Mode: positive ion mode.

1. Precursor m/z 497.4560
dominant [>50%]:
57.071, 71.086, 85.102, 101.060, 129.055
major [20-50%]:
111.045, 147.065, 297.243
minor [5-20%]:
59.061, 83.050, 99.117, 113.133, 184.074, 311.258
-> Ion formula C31H61O4+; adduct and structure open. Class: Fatty Acyls. Estimated probability 0.99. RT 251 s.
Peak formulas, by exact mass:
- m/z 311.258 C19H35O3+
- m/z 297.243 C18H33O3+
- m/z 147.065 C6H11O4+
- m/z 129.055 C6H9O3+
- m/z 113.133 C8H17+
- m/z 111.045 C6H7O2+
- m/z 101.060 C5H9O2+
- m/z 99.117 C7H15+
- m/z 85.102 C6H13+
- m/z 83.050 C5H7O+
- m/z 71.086 C5H11+
- m/z 57.071 C4H9+

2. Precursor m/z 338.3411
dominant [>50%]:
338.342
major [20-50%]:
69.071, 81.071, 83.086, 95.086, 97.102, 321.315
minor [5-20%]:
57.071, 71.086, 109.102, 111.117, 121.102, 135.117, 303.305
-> Ion formula C22H44NO+; adduct and structure open. Class: Fatty Acyls. Estimated probability 1.00. RT 255 s.
Peak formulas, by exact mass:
- m/z 338.342 C22H44NO+ (precursor)
- m/z 321.315 C22H41O+
- m/z 303.305 C22H39+
- m/z 135.117 C10H15+
- m/z 121.102 C9H13+
- m/z 111.117 C8H15+
- m/z 109.102 C8H13+
- m/z 97.102 C7H13+
- m/z 95.086 C7H11+
- m/z 83.086 C6H11+
- m/z 81.071 C6H9+
- m/z 71.086 C5H11+
- m/z 69.071 C5H9+
- m/z 57.071 C4H9+

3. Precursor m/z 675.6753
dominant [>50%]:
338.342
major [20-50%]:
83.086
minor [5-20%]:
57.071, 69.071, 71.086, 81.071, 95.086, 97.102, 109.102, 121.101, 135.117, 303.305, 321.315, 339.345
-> Ion formula C44H87N2O2+; adduct and structure open. Class: Fatty Acyls. Estimated probability 0.99. RT 256 s.
Peak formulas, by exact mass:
- m/z 338.342 C22H44NO+
- m/z 321.315 C22H41O+
- m/z 303.305 C22H39+
- m/z 135.117 C10H15+
- m/z 121.101 C9H13+
- m/z 109.102 C8H13+
- m/z 97.102 C7H13+
- m/z 95.086 C7H11+
- m/z 83.086 C6H11+
- m/z 81.071 C6H9+
- m/z 71.086 C5H11+
- m/z 69.071 C5H9+
- m/z 57.071 C4H9+

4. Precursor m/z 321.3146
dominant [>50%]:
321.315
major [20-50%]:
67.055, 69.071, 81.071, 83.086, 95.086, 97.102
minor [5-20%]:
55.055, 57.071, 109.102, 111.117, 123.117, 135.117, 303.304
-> Ion formula C22H41O+; adduct and structure open. Class: Fatty Acyls. Possibly formed in the source. Estimated probability 1.00. RT 257 s.
Peak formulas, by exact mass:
- m/z 321.315 C22H41O+ (precursor)
- m/z 303.304 C22H39+
- m/z 135.117 C10H15+
- m/z 123.117 C9H15+
- m/z 111.117 C8H15+
- m/z 109.102 C8H13+
- m/z 97.102 C7H13+
- m/z 95.086 C7H11+
- m/z 83.086 C6H11+
- m/z 81.071 C6H9+
- m/z 69.071 C5H9+
- m/z 67.055 C5H7+
- m/z 57.071 C4H9+
- m/z 55.055 C4H7+

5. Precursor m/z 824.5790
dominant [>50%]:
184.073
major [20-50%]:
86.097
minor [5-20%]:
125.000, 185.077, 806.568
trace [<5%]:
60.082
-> [M+H]+ of PC 38:5;O, C46H82NO9P. Estimated probability 0.93. RT 261 s.
Peak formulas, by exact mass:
- m/z 806.568 C46H81NO8P+
- m/z 125.000 C2H6O4P+
- m/z 86.097 C5H12N+
- m/z 60.082 C3H10N+

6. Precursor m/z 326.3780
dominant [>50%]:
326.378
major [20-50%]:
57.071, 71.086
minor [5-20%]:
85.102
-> Ion formula C22H48N+; adduct and structure open. Class: Organonitrogen compounds. Estimated probability 0.99. RT 262 s.
Peak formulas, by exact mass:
- m/z 326.378 C22H48N+ (precursor)
- m/z 85.102 C6H13+
- m/z 71.086 C5H11+
- m/z 57.071 C4H9+

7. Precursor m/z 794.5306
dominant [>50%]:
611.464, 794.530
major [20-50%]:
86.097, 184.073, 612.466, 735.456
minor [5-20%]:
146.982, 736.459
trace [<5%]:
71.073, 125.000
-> [M+Na]+ of PC 34:3;O, C42H78NO9P. Estimated probability 0.92. RT 263 s.
Peak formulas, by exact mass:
- m/z 794.530 C42H78NNaO9P+ (precursor)
- m/z 735.456 C39H69NaO9P+
- m/z 146.982 C2H5NaO4P+
- m/z 86.097 C5H12N+

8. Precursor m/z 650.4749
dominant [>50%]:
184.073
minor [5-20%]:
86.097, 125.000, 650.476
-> [M+H]+ of PC 26:0, C34H68NO8P (rule-based lipid annotation). Sum composition; the individual chains are not resolved. RT 264 s.
Peak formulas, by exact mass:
- m/z 650.476 C34H69NO8P+ (precursor)
- m/z 125.000 C2H6O4P+
- m/z 86.097 C5H12N+

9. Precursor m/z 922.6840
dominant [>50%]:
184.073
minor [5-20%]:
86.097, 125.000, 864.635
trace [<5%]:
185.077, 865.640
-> Unknown. RT 264 s.

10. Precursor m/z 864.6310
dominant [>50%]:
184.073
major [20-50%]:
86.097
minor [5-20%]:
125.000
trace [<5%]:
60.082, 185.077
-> Unassigned. RT 266 s.

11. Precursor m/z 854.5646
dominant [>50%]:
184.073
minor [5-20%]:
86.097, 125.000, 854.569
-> [M+H]+ of PC 42:10, C50H80NO8P (rule-based lipid annotation). RT 266 s.
Peak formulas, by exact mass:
- m/z 854.569 C50H81NO8P+ (precursor)
- m/z 125.000 C2H6O4P+
- m/z 86.097 C5H12N+

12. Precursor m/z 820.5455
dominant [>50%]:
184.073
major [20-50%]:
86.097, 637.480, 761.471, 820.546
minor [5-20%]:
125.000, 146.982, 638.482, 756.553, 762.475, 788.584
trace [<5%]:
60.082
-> Ion formula C44H80NNaO9P+; adduct and structure open. Class: Glycerophospholipids. Another ion of the same compound would help confirm this. Estimated probability 0.93. RT 266 s.
Peak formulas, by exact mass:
- m/z 820.546 C44H80NNaO9P+ (precursor)
- m/z 761.471 C41H71NaO9P+
- m/z 146.982 C2H5NaO4P+
- m/z 86.097 C5H12N+
- m/z 60.082 C3H10N+

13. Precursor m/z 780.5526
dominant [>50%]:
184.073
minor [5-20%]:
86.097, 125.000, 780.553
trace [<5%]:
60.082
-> Lipid: PC 36:5 (C44H78NO8P, [M+H]+). RT 270 s.
Peak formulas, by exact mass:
- m/z 780.553 C44H79NO8P+ (precursor)
- m/z 125.000 C2H6O4P+
- m/z 86.097 C5H12N+
- m/z 60.082 C3H10N+

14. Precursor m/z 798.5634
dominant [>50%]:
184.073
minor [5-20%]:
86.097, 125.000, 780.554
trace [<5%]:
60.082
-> [M+H]+ of PC 36:4;O, C44H80NO9P. Estimated probability 0.93. RT 271 s.
Peak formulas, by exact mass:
- m/z 780.554 C44H79NO8P+
- m/z 125.000 C2H6O4P+
- m/z 86.097 C5H12N+
- m/z 60.082 C3H10N+

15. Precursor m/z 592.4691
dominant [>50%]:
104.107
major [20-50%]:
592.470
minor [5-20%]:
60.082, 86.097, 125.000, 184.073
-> C32H66NO6P, seen as [M+H]+: LPC O-24:1. (ether lysophosphatidylcholine). RT 277 s.
Peak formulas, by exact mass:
- m/z 592.470 C32H67NO6P+ (precursor)
- m/z 125.000 C2H6O4P+
- m/z 104.107 C5H14NO+
- m/z 86.097 C5H12N+

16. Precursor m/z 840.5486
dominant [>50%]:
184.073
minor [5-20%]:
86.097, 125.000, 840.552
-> The ion is best explained as C49H79NO8P+. RT 279 s.
Peak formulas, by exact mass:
- m/z 840.552 C49H79NO8P+ (precursor)
- m/z 125.000 C2H6O4P+
- m/z 86.097 C5H12N+

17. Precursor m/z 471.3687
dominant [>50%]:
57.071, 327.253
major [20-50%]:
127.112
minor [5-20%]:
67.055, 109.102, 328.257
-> Best ion formula, uncertain: C27H51O6+. RT 280 s.
Peak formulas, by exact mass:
- m/z 327.253 C19H35O4+
- m/z 127.112 C8H15O+
- m/z 109.102 C8H13+
- m/z 67.055 C5H7+
- m/z 57.071 C4H9+

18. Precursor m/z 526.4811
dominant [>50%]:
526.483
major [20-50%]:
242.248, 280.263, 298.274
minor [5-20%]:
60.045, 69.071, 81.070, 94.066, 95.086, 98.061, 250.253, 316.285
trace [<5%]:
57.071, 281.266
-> Ion formula C32H64NO4+; adduct and structure open. Estimated probability 0.95. RT 281 s.
Peak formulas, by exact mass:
- m/z 526.483 C32H64NO4+ (precursor)
- m/z 316.285 C18H38NO3+
- m/z 298.274 C18H36NO2+
- m/z 280.263 C18H34NO+
- m/z 250.253 C17H32N+
- m/z 242.248 C15H32NO+
- m/z 98.061 C5H8NO+
- m/z 95.086 C7H11+
- m/z 94.066 C6H8N+
- m/z 81.070 C6H9+
- m/z 69.071 C5H9+
- m/z 60.045 C2H6NO+
- m/z 57.071 C4H9+

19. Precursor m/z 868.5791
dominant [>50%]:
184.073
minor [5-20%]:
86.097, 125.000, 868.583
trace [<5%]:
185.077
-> Formula only (level 4): ion C51H83NO8P+; adduct uncertain. RT 281 s.
Peak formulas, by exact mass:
- m/z 868.583 C51H83NO8P+ (precursor)
- m/z 125.000 C2H6O4P+
- m/z 86.097 C5H12N+

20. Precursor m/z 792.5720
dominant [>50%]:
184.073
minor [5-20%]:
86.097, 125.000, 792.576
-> [M+H]+ of PC 34:1;O2, C42H82NO10P. Estimated probability 0.93. RT 282 s.
Peak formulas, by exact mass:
- m/z 792.576 C42H83NO10P+ (precursor)
- m/z 125.000 C2H6O4P+
- m/z 86.097 C5H12N+

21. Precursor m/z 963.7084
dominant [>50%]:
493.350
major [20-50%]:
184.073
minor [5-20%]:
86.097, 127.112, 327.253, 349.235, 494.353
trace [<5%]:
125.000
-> No confident match or formula. RT 286 s.

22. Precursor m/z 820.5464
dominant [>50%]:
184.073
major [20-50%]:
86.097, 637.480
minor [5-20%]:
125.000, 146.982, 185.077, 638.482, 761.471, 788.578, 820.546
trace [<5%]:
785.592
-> Ion formula C44H80NNaO9P+; adduct and structure open. Class: Glycerophospholipids. Another ion of the same compound would help confirm this. Estimated probability 0.93. RT 288 s.
Peak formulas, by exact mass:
- m/z 820.546 C44H80NNaO9P+ (precursor)
- m/z 761.471 C41H71NaO9P+
- m/z 146.982 C2H5NaO4P+
- m/z 86.097 C5H12N+

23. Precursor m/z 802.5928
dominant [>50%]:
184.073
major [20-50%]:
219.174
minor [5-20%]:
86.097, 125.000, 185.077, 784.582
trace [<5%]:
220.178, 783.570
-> [M+H]+ of PC 36:2;O, C44H84NO9P. Estimated probability 0.92. RT 289 s.
Peak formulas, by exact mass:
- m/z 219.174 C15H23O+
- m/z 125.000 C2H6O4P+
- m/z 86.097 C5H12N+

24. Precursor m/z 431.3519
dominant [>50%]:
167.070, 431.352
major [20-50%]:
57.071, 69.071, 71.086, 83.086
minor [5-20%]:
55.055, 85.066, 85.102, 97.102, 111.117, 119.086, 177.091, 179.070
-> Ion formula C28H47O3+; adduct and structure open. Estimated probability 0.99. RT 291 s.
Peak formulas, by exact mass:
- m/z 431.352 C28H47O3+ (precursor)
- m/z 179.070 C10H11O3+
- m/z 177.091 C11H13O2+
- m/z 167.070 C9H11O3+
- m/z 119.086 C9H11+
- m/z 111.117 C8H15+
- m/z 97.102 C7H13+
- m/z 85.102 C6H13+
- m/z 85.066 C5H9O+
- m/z 83.086 C6H11+
- m/z 71.086 C5H11+
- m/z 69.071 C5H9+
- m/z 57.071 C4H9+
- m/z 55.055 C4H7+

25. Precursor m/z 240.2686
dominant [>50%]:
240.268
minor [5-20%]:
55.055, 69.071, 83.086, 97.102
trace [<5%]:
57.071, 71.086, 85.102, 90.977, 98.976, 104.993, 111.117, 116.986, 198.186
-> Ion formula C16H34N+; adduct and structure open. Estimated probability 1.00. RT 296 s.
Peak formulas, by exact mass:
- m/z 240.268 C16H34N+ (precursor)
- m/z 111.117 C8H15+
- m/z 97.102 C7H13+
- m/z 85.102 C6H13+
- m/z 83.086 C6H11+
- m/z 71.086 C5H11+
- m/z 69.071 C5H9+
- m/z 57.071 C4H9+
- m/z 55.055 C4H7+

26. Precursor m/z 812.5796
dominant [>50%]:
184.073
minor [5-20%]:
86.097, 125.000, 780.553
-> Best ion formula, uncertain: C45H83NO9P+. RT 296 s.
Peak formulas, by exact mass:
- m/z 780.553 C44H79NO8P+
- m/z 125.000 C2H6O4P+
- m/z 86.097 C5H12N+

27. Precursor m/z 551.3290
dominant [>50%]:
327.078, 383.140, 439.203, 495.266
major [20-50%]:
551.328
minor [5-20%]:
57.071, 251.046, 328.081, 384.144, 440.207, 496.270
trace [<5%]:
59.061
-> Ion formula C34H48O4P+; adduct and structure open. Class: Organic phosphoric acids and derivatives. Estimated probability 0.99. RT 300 s.
Peak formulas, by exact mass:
- m/z 551.328 C34H48O4P+ (precursor)
- m/z 495.266 C30H40O4P+
- m/z 439.203 C26H32O4P+
- m/z 383.140 C22H24O4P+
- m/z 327.078 C18H16O4P+
- m/z 57.071 C4H9+

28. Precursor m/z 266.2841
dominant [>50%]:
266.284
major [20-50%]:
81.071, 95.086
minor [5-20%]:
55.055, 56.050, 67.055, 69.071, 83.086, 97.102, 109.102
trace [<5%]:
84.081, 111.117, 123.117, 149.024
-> Ion formula C18H36N+; adduct and structure open. Estimated probability 1.00. RT 303 s.
Peak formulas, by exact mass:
- m/z 266.284 C18H36N+ (precursor)
- m/z 123.117 C9H15+
- m/z 111.117 C8H15+
- m/z 109.102 C8H13+
- m/z 97.102 C7H13+
- m/z 95.086 C7H11+
- m/z 84.081 C5H10N+
- m/z 83.086 C6H11+
- m/z 81.071 C6H9+
- m/z 69.071 C5H9+
- m/z 67.055 C5H7+
- m/z 56.050 C3H6N+
- m/z 55.055 C4H7+

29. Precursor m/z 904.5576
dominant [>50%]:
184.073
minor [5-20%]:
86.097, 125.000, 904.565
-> No confident match or formula. RT 305 s.

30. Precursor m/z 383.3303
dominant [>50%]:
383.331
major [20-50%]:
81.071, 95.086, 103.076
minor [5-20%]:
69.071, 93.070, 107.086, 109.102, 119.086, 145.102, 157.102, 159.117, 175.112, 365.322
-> Ion formula C27H43O+; adduct and structure open. Estimated probability 1.00. RT 307 s.
Peak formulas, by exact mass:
- m/z 383.331 C27H43O+ (precursor)
- m/z 365.322 C27H41+
- m/z 175.112 C12H15O+
- m/z 159.117 C12H15+
- m/z 157.102 C12H13+
- m/z 145.102 C11H13+
- m/z 119.086 C9H11+
- m/z 109.102 C8H13+
- m/z 107.086 C8H11+
- m/z 95.086 C7H11+
- m/z 93.070 C7H9+
- m/z 81.071 C6H9+
- m/z 69.071 C5H9+
Candidates, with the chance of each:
- CC(C)CCCC(C)C1CCC2C3C(O)C(O)=C4CC(O)CCC4(C)C3CCC12C as [M+H-2H2O]+: 0.06
- CC(C)CCCC(C)C1CCC2C3C(CCC12C)C1(C)CCC(O)CC1=CC3(O)O as [M+H-2H2O]+: 0.05
- cholestan-6-oxo-3,5-diol (LMST01010126), CC(C)CCCC(C)C1CCC2C3CC(=O)C4(O)CC(O)CCC4(C)C3CCC12C as [M+H-2H2O]+: 0.05
- alfacalcidol, C=C1C(=CC=C2CCCC3(C)C2CCC3C(C)CCCC(C)C)CC(O)CC1O as [M+H-H2O]+: 0.04
- other: 0.80

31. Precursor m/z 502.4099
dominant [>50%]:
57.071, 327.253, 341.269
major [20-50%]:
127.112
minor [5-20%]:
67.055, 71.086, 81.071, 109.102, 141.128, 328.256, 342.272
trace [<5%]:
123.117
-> Likely formula C28H52O6 ([M+NH4]+, ion C28H56NO6+). Class: Glycerolipids. Estimated probability 1.00. RT 310 s.
Peak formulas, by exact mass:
- m/z 341.269 C20H37O4+
- m/z 327.253 C19H35O4+
- m/z 141.128 C9H17O+
- m/z 127.112 C8H15O+
- m/z 123.117 C9H15+
- m/z 109.102 C8H13+
- m/z 81.071 C6H9+
- m/z 71.086 C5H11+
- m/z 67.055 C5H7+
- m/z 57.071 C4H9+

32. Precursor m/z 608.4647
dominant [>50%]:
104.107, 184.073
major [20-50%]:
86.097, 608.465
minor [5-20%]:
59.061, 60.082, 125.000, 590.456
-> [M+H]+ of LPC 24:0, C32H66NO7P (rule-based lipid annotation). RT 315 s.
Peak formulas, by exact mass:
- m/z 608.465 C32H67NO7P+ (precursor)
- m/z 590.456 C32H65NO6P+
- m/z 125.000 C2H6O4P+
- m/z 104.107 C5H14NO+
- m/z 86.097 C5H12N+
- m/z 60.082 C3H10N+

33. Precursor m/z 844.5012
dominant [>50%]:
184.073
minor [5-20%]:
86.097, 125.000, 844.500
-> Unknown. RT 317 s.

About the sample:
Species: Homo sapiens
This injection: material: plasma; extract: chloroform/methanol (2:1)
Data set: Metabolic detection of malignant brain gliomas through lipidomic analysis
Tags: Malignant brain gliomas, Lipidomics
